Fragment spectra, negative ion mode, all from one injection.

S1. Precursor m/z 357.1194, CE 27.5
    59.0139(210)
    179.0349(240)
    180.0429(10000) [C9H8O4-•]
    181.0462(550)
    195.0663(9160) [C10H11O4-]
    196.0696(560)
    221.0459(320)
    321.0625(280)
    357.1196(1420) [C16H21O9- precursor]
Identity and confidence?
C16H21O9-; most likely C16H22O9 as [M-H]-. No structure assigned.

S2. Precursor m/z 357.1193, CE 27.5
    58.0059(400)
    59.0137(800) [C2H3O2-]
    71.0137(740) [C3H3O2-]
    85.0296(570) [C4H5O2-]
    87.0086(700) [C3H3O3-]
    97.0661(370)
    101.0247(380)
    121.0297(2130) [C7H5O2-]
    137.0244(410) [C7H5O3-]
    145.0299(810) [C9H5O2-]
    149.0246(4341) [C8H5O3-]
    150.0324(4990) [C8H6O3-•]
    151.0390(590)
    161.0247(810) [C9H5O3-]
    162.0326(830)
    164.0115(380)
    164.0482(2080) [C9H8O3-•]
    165.0194(870) [C8H5O4-]
    165.0558(10000) [C9H9O3-]
    166.0593(520)
    177.0191(430) [C9H5O4-]
    177.0558(440) [C10H9O3-]
    179.0348(2571) [C9H7O4-]
    180.0430(2839) [C9H8O4-•]
    181.0504(550) [C9H9O4-]
    194.0577(690)
    195.0297(380)
    195.0665(7349) [C10H11O4-]
What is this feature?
C16H21O9-; most likely C16H22O9 as [M-H]-. No structure assigned.

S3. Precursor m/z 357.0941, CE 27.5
    59.0137(1010) [C2H3O2-]
    61.9884(10000)
    71.0137(980) [C3H3O2-]
    85.0294(680) [C4H5O2-]
    87.0087(430) [C3H3O3-]
    89.0246(420) [C3H5O3-]
    93.0346(540) [C6H5O-]
    101.0246(600) [C4H5O3-]
    108.0217(2871) [C6H4O2-•]
    113.0246(330)
    115.0034(380)
    119.0502(420) [C8H7O-]
    123.0450(1949) [C7H7O2-]
    136.0175(370)
    139.0032(390)
    147.0451(320)
    151.0401(810) [C8H7O3-]
    157.0148(430) [C6H5O5-]
    175.0244(530) [C6H7O6-]
    177.0564(510) [C10H9O3-]
    180.0429(9141) [C9H8O4-•]
    192.0666(620) [C10H10NO3-]
    195.0665(7920) [C10H11O4-]
    196.0697(560)
    217.0503(390)
    221.0455(1541) [C11H9O5-]
    261.0406(650) [C13H9O6- (loss of CH8N2O3)]
    321.0622(750)
Best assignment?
Precursor ion composition C14H17N2O9-; no structure assigned.

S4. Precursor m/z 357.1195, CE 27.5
    59.0138(2710) [C2H3O2-]
    71.0138(310) [C3H3O2-]
    85.0295(490) [C4H5O2-]
    93.0347(420)
    99.9257(230)
    108.0217(280)
    134.0372(250)
    135.0454(10000) [C8H7O2-]
    136.0488(350)
    150.0686(1620)
    195.0680(410)
    210.9704(230)
    357.1192(230) [C16H21O9- precursor]
Which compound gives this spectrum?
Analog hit: Hydroxytyrosol 1-O-glucoside | OCC1OC(OCCc2ccc(O)c(O)c2)C(O)C(O)C1O | [M-H]- | delta +42.0106 | +C2H2O. 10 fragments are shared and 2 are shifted. So [M-H]- of C16H22O9. Treat the relationship as a lead only. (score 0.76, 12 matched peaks).

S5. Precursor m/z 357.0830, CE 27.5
    59.0139(2080) [C2H3O2-]
    71.0138(460) [C3H3O2-]
    75.0088(3191) [C2H3O3-]
    85.0296(850) [C4H5O2-]
    87.0088(360)
    89.0246(290)
    93.0347(380)
    99.0089(330)
    111.0089(240)
    129.0195(1190) [C5H5O4-]
    134.0372(260)
    135.0453(6050) [C8H7O2-]
    136.0490(230)
    150.0687(720)
    159.0299(700) [C6H7O5-]
    161.0245(300)
    179.0351(760) [C9H7O4-]
    195.0511(10000) [C6H11O7-]
    196.0545(390)
    211.0345(200)
    357.0823(460) [C15H17O10- precursor]
What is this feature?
C15H17O10-; most likely C15H18O10 as [M-H]-. No structure assigned.
Ranked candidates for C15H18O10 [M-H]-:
  12% O=C(C=Cc1ccc(O)c(O)c1)OC(C(=O)O)C(O)C(O)C(O)CO (in silico)
  7% O=C(C=Cc1ccc(O)c(O)c1)OCC(O)C(O)C(O)C(O)C(=O)O (in silico)
  4% O=C(C=Cc1ccc(O)c(O)c1)OC(=O)C(O)C(O)C(O)C(O)CO
  77% none of these

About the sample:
Study organism: Schisandra chinensis
Mass spectrometer: Q Exactive
Project: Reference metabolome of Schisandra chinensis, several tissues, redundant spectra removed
